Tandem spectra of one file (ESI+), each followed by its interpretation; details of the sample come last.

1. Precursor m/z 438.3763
89.0595 14
133.0852 19
177.1130 9
195.1219 4 C8H19O5+
239.1480 100 C10H23O6+
240.1513 4
421.3506 26 C23H49O6+
422.3562 5
438.3734 13 C23H52NO6+ (precursor)
Annotation?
Ion C23H52NO6+, likely [M+NH4]+ of C23H48O6; structure open. Confidence 0.92. RT = 561 s.
Possible structures for C23H48O6 [M+NH4]+ (probability): 2-[2-[2-[2-(2-tridecoxyethoxy)ethoxy]ethoxy]ethoxy]ethanol, CCCCCCCCCCCCCOCCOCCOCCOCCOCCO 0.16; CCCCCCCCCCCC(C)OCCOCCOCCOCCOCCO (in silico) 0.12; other 0.72

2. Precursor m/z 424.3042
71.0877 4
111.1164 9 C8H15+
113.1307 10 C8H17+
129.1266 11 C8H17O+
149.0226 100 C8H5O3+
150.0251 6
167.0333 42 C8H7O4+
261.1496 6
279.1572 12 C16H23O4+
407.2770 5 C24H39O5+
Annotation?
Ion C24H42NO5+, likely [M+NH4]+ of C24H38O5; structure open. Confidence 0.98. RT = 574 s

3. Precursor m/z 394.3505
89.0592 22
107.0852 6 C8H11+
109.1029 4
119.0828 6
133.0879 18
145.0997 4 C11H13+
147.0809 4
147.1213 4
159.1173 6
161.1272 4
177.1120 7
183.2095 4 C13H27+
195.1221 62 C8H19O5+
196.1286 5
227.2371 4
375.2662 6
377.3234 100 C21H45O5+
378.3258 16
Which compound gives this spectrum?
Ion C21H48NO5+, likely [M+NH4]+ of C21H44O5; structure open. Class: Organooxygen compounds. Confidence 0.94. RT = 582 s.
Possible structures for C21H44O5 [M+NH4]+ (probability): 2-[2-[2-(2-tridecoxyethoxy)ethoxy]ethoxy]ethanol, CCCCCCCCCCCCCOCCOCCOCCOCCO 0.24; 2-[2-[2-[2-(11-methyldodecoxy)ethoxy]ethoxy]ethoxy]ethanol, CC(C)CCCCCCCCCCOCCOCCOCCOCCO 0.10; CCCCCCCCCC(C)CCOCCOCCOCCOCCO (in silico) 0.03; other 0.63

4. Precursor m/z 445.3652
147.1175 16
149.1311 15
151.1116 12
155.1424 59 C10H19O+
159.1179 14
161.1310 12
177.1271 11
213.1619 10 C16H21+
255.2077 21 C19H27+
271.2068 15
273.2206 11 C19H29O+
383.3328 13
401.3376 18 C27H45O2+
409.3424 61 C29H45O+
410.3423 17
427.3561 100 C29H47O2+
428.3617 17
445.3647 26 C29H49O3+ (precursor)
Best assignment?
Composition C29H49O3+; not identified further. Confidence 0.99. RT = 592 s

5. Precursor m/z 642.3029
105.0329 35 C7H5O+
161.0946 12 C11H13O+
267.1733 18 C19H23O+
293.1523 8 C20H21O2+
294.1581 7
295.1685 29 C20H23O2+
312.1639 6 C12H26NO8+
313.1790 11 C20H25O3+
353.1765 8
354.1744 10
389.2085 11 C26H29O3+
417.2053 100 C30H27NO+•
418.2031 15
435.2156 86
436.2196 7
477.2232 68 C29H33O6+
478.2312 11 C29H34O6+•
565.3883 7
Identity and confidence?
Composition C38H44NO8+; not identified further. Confidence 0.96. RT = 604 s

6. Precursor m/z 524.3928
81.0702 53 C6H9+
93.0696 100 C7H9+
95.0849 68 C7H11+
105.0689 43 C8H9+
107.0846 85 C8H11+
109.1005 90 C8H13+
119.0844 53 C9H11+
121.1008 65
123.1174 35
133.1008 65
135.1163 100
145.1005 51 C11H13+
147.1149 45
149.1309 34
159.1162 65 C12H15+
161.1332 48
175.1474 45 C13H19+
215.1783 33
What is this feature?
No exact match. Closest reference: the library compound, CCC1C(O)C2C(CC(O)C3(C)C(C(C)CC(C)C(=O)O)CCC23)C2(C)CCC(O)CC12 ([M+NH4]+ 468.3684), shifted by +56.0262 (+C3H4O). (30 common, 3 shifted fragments) So [M+NH4]+ of C30H50O6. The formula is firmer than the structure. RT = 605 s

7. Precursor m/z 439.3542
95.0859 6
109.1008 6 C8H13+
121.0989 6
137.1323 11 C10H17+
147.1170 10
149.1314 7
159.1152 10 C12H15+
161.1321 8
187.1504 6
201.1609 5
203.1776 7 C15H23+
215.1789 5 C16H23+
261.1802 6
301.2152 16 C20H29O2+
379.2888 8
421.3420 18 C30H45O+
422.3508 5 C30H46O+•
439.3545 100 C30H47O2+ (precursor)
What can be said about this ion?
Composition C30H47O2+; not identified further. Confidence 0.99. RT = 618 s

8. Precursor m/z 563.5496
97.1002 3
109.1013 3
135.1171 3
151.1506 3
163.1448 2
247.2443 6
265.2508 10 C18H33O+
282.2781 100 C18H36NO+
283.2842 8
Identity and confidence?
Composition C36H71N2O2+; not identified further. Class: Fatty Acyls. Confidence 1.00. RT = 620 s

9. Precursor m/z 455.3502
107.0851 3 C8H11+
121.1025 3
159.1151 2 C12H15+
163.1458 2
173.1324 2
175.1491 2
177.1632 3 C13H21+
201.1635 3
205.1188 3
205.1605 3
215.1770 2 C16H23+
219.1731 20 C15H23O+
259.1675 4 C17H23O2+
351.2162 2
419.3302 2
437.3397 12 C30H45O2+
438.3494 3
455.3515 100 C30H47O3+ (precursor)
What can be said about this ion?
Composition C30H47O3+; not identified further. Confidence 1.00. RT = 622 s

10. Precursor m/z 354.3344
83.0874 14
95.0851 19 C7H11+
97.1004 11 C7H13+
109.1018 10
111.1168 13 C8H15+
123.1161 7 C9H15+
125.1280 10
135.1195 9
141.1285 15
155.1414 7 C10H19O+
161.1280 10
165.1249 7
167.1428 7
301.2852 9 C22H37+
309.3123 33 C21H41O+
319.2957 30 C22H39O+
337.3094 42 C22H41O2+
354.3352 100 C22H44NO2+ (precursor)
Best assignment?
Composition C22H44NO2+; not identified further. Confidence 0.91. RT = 634 s

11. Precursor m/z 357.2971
83.0846 10 C6H11+
95.0838 25
97.1014 6 C7H13+
109.1002 12 C8H13+
121.1001 20
135.1158 25
145.0990 6
149.1316 15
151.1546 6
163.1534 6
191.1786 12 C14H23+
247.2430 52
248.2412 6
265.2512 100 C18H33O+
266.2553 8
339.2889 67
340.2848 6
357.3002 7 C21H41O4+ (precursor)
What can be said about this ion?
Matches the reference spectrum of MG 18:1: C21H40O4, ion [M+H]+. RT = 641 s

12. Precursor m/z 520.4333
83.0848 22 C6H11+
109.1004 28 C8H13+
127.1113 19 C8H15O+
135.1150 22
189.1617 26 C14H21+
191.1773 24 C14H23+
203.1788 17 C15H23+
217.1955 22
249.1854 21
299.2759 40
325.2893 33
343.2961 64 C24H39O+
385.3099 21
403.3174 100 C26H43O3+
404.3232 25
407.3597 14
467.3884 66
468.3981 12
Which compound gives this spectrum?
Ion C32H58NO4+, likely [M+NH4]+ of C32H54O4; structure open. Confidence 0.96. RT = 649 s

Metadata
Source: Euphorbia lagascae
Acquired on: maXis
Preparation in this study: Frozen whole plants ground, extracted with ethyl acetate then acetonitrile under sonication, redissolved at 10 mg/ml in methanol/acetonitrile 3:7 with ammonium formate; qTOF maXis II, ESI positive, reverse phase C18.
Sample metadata: method: LC-MS/MS reverse phase C18, ESI positive, qTOF maXis II; extract: ethyl acetate then acetonitrile; material: whole plant, pooled specimens; setting: botanical garden greenhouse
Title: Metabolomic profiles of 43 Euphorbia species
Tags: Euphorbia, LC-MS
MassIVE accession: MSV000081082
